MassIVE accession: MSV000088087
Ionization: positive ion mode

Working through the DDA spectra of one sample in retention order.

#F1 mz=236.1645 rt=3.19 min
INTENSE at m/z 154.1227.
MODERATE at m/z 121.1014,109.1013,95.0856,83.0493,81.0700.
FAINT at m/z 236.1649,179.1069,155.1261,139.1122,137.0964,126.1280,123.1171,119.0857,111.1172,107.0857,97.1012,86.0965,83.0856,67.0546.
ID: Ion formula C14H22NO2+; adduct and structure open.
Fragment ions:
  m/z 236.1649 precursor
  m/z 179.1069 C11H15O2+ loss of C3H7N
  m/z 154.1227 C9H16NO+ loss of C5H6O
  m/z 126.1280 C8H16N+
  m/z 123.1171 C9H15+
  m/z 121.1014 C9H13+
  m/z 109.1013 C8H13+
  m/z 107.0857 C8H11+
  m/z 97.1012 C7H13+
  m/z 95.0856 C7H11+
  m/z 86.0965 C5H12N+
  m/z 83.0856 C6H11+
  m/z 83.0493 C5H7O+
  m/z 81.0700 C6H9+
  m/z 67.0546 C5H7+

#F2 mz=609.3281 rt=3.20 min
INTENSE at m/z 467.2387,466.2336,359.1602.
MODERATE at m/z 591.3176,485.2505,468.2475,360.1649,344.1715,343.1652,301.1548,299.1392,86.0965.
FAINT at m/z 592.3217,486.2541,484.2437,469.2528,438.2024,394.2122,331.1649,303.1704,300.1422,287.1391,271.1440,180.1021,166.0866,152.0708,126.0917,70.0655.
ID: Likely formula C33H44N4O7 ([M+H]+, ion C33H45N4O7+). Class: Tetrapyrroles and derivatives.
Fragment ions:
  m/z 591.3176 C33H43N4O6+ loss of H2O
  m/z 484.2437 C26H34N3O6+
  m/z 466.2336 C26H32N3O5+
  m/z 394.2122 C23H28N3O3+
  m/z 359.1602 C19H23N2O5+
  m/z 344.1715 C16H26NO7+
  m/z 343.1652 C19H23N2O4+
  m/z 331.1649 C18H23N2O4+
  m/z 303.1704 C17H23N2O3+
  m/z 301.1548 C17H21N2O3+
  m/z 299.1392 C17H19N2O3+
  m/z 287.1391 C16H19N2O3+
  m/z 271.1440 C16H19N2O2+
  m/z 180.1021 C10H14NO2+
  m/z 166.0866 C9H12NO2+
  m/z 86.0965 C5H12N+

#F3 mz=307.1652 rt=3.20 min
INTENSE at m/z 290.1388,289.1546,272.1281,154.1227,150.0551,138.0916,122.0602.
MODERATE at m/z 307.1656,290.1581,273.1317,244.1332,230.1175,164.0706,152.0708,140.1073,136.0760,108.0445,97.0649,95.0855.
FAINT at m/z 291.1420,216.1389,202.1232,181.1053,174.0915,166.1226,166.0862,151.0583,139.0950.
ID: Ion formula C16H23N2O4+; adduct and structure open.
Fragment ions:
  m/z 307.1656 precursor
  m/z 290.1388 C16H20NO4+ loss of NH3
  m/z 289.1546 C16H21N2O3+ loss of H2O
  m/z 272.1281 C16H18NO3+ loss of H2O + NH3
  m/z 244.1332 C15H18NO2+ loss of CH5NO2
  m/z 230.1175 C14H16NO2+ loss of C2H7NO2
  m/z 216.1389 C14H18NO+ loss of C2H5NO3
  m/z 202.1232 C13H16NO+
  m/z 174.0915 C11H12NO+
  m/z 166.1226 C10H16NO+
  m/z 166.0862 C9H12NO2+
  m/z 164.0706 C9H10NO2+
  m/z 154.1227 C9H16NO+
  m/z 152.0708 C8H10NO2+
  m/z 150.0551 C8H8NO2+
  m/z 140.1073 C8H14NO+
  m/z 138.0916 C8H12NO+
  m/z 136.0760 C8H10NO+
  m/z 122.0602 C7H8NO+
  m/z 108.0445 C6H6NO+
  m/z 97.0649 C6H9O+
  m/z 95.0855 C7H11+

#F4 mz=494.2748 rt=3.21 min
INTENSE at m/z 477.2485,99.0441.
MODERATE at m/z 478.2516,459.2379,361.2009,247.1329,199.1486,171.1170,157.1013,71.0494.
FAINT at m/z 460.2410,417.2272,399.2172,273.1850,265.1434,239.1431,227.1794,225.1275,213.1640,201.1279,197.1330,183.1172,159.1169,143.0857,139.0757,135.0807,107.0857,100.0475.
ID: Likely formula C26H36O8 ([M+NH4]+, ion C26H40NO8+).
Fragment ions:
  m/z 477.2485 C26H37O8+ loss of NH3
  m/z 459.2379 C26H35O7+ loss of H2O + NH3
  m/z 417.2272 C24H33O6+ loss of C2H7NO2
  m/z 399.2172 C24H31O5+ loss of C2H9NO3
  m/z 361.2009 C21H29O5+
  m/z 273.1850 C18H25O2+
  m/z 265.1434 C15H21O4+
  m/z 247.1329 C15H19O3+
  m/z 239.1431 C17H19O+
  m/z 227.1794 C17H23+
  m/z 225.1275 C16H17O+
  m/z 213.1640 C16H21+
  m/z 201.1279 C14H17O+
  m/z 199.1486 C15H19+
  m/z 197.1330 C15H17+
  m/z 183.1172 C14H15+
  m/z 171.1170 C13H15+
  m/z 159.1169 C12H15+
  m/z 157.1013 C12H13+
  m/z 143.0857 C11H11+
  m/z 139.0757 C8H11O2+
  m/z 135.0807 C9H11O+
  m/z 107.0857 C8H11+
  m/z 99.0441 C5H7O2+
  m/z 71.0494 C4H7O+

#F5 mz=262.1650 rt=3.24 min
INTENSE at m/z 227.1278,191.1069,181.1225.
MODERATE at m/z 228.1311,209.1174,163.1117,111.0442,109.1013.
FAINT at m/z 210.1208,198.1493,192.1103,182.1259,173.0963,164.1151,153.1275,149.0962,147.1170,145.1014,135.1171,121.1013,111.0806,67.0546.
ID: Likely formula C12H20O5 ([M+NH4]+, ion C12H24NO5+).
Candidates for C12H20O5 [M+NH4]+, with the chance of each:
  4-Oxododecanedioic acid, O=C(O)CCCCCCCC(=O)CCC(=O)O (0.30)
  6-Oxododecanedioic acid, O=C(O)CCCCCC(=O)CCCCC(=O)O (0.04)
  other (0.66)
Fragment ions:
  m/z 227.1278 C12H19O4+ loss of H2O + NH3
  m/z 209.1174 C12H17O3+ loss of 2 H2O + NH3
  m/z 191.1069 C12H15O2+ loss of H9NO3
  m/z 181.1225 C11H17O2+ loss of CH7NO3
  m/z 173.0963 C12H13O+ loss of H11NO4
  m/z 163.1117 C11H15O+ loss of CH9NO4
  m/z 153.1275 C10H17O+
  m/z 147.1170 C11H15+
  m/z 145.1014 C11H13+
  m/z 135.1171 C10H15+
  m/z 111.0442 C6H7O2+
  m/z 109.1013 C8H13+
  m/z 67.0546 C5H7+

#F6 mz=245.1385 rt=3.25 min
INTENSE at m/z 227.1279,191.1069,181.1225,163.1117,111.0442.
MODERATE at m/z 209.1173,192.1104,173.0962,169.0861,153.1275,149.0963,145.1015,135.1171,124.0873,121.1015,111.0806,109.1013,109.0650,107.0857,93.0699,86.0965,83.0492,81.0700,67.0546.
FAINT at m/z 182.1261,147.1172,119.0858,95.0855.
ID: C12H21O5+ fits the precursor and fragments; [M+H]+ of C12H20O5. Structure not assigned.
Fragment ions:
  m/z 227.1279 C12H19O4+ loss of H2O
  m/z 209.1173 C12H17O3+ loss of 2 H2O
  m/z 191.1069 C12H15O2+ loss of 3 H2O
  m/z 181.1225 C11H17O2+ loss of CH2O2 + H2O
  m/z 173.0962 C12H13O+ loss of H8O4
  m/z 169.0861 C9H13O3+ loss of C3H8O2
  m/z 163.1117 C11H15O+ loss of CH6O4
  m/z 153.1275 C10H17O+ loss of C2H4O4
  m/z 149.0963 C10H13O+ loss of C2H8O4
  m/z 147.1172 C11H15+ loss of CH6O5
  m/z 145.1015 C11H13+
  m/z 135.1171 C10H15+
  m/z 121.1015 C9H13+
  m/z 119.0858 C9H11+
  m/z 111.0806 C7H11O+
  m/z 111.0442 C6H7O2+
  m/z 109.1013 C8H13+
  m/z 109.0650 C7H9O+
  m/z 107.0857 C8H11+
  m/z 95.0855 C7H11+
  m/z 93.0699 C7H9+
  m/z 83.0492 C5H7O+
  m/z 81.0700 C6H9+
  m/z 67.0546 C5H7+

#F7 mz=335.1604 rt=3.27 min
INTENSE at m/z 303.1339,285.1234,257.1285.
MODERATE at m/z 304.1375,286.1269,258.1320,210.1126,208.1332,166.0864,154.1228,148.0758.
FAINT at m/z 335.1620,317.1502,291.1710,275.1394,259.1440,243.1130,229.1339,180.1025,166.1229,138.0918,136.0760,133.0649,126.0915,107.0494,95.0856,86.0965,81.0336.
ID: Likely formula C17H22N2O5 ([M+H]+, ion C17H23N2O5+).
Fragment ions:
  m/z 335.1620 precursor
  m/z 303.1339 C16H19N2O4+ loss of CH4O
  m/z 285.1234 C16H17N2O3+ loss of CH6O2
  m/z 275.1394 C15H19N2O3+ loss of C2H4O2
  m/z 259.1440 C15H19N2O2+ loss of C2H4O3
  m/z 257.1285 C15H17N2O2+ loss of C2H6O3
  m/z 243.1130 C14H15N2O2+ loss of C3H8O3
  m/z 229.1339 C14H17N2O+
  m/z 210.1126 C11H16NO3+
  m/z 208.1332 C12H18NO2+
  m/z 166.1229 C10H16NO+
  m/z 166.0864 C9H12NO2+
  m/z 154.1228 C9H16NO+
  m/z 148.0758 C9H10NO+
  m/z 138.0918 C8H12NO+
  m/z 133.0649 C9H9O+
  m/z 126.0915 C7H12NO+
  m/z 107.0494 C7H7O+
  m/z 86.0965 C5H12N+

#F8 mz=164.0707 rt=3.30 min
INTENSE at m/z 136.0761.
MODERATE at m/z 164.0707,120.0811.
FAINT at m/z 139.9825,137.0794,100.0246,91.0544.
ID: Ion formula C9H10NO2+; adduct and structure open.
Fragment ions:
  m/z 164.0707 precursor
  m/z 136.0761 C8H10NO+ loss of CO
  m/z 120.0811 C8H10N+ loss of CO2
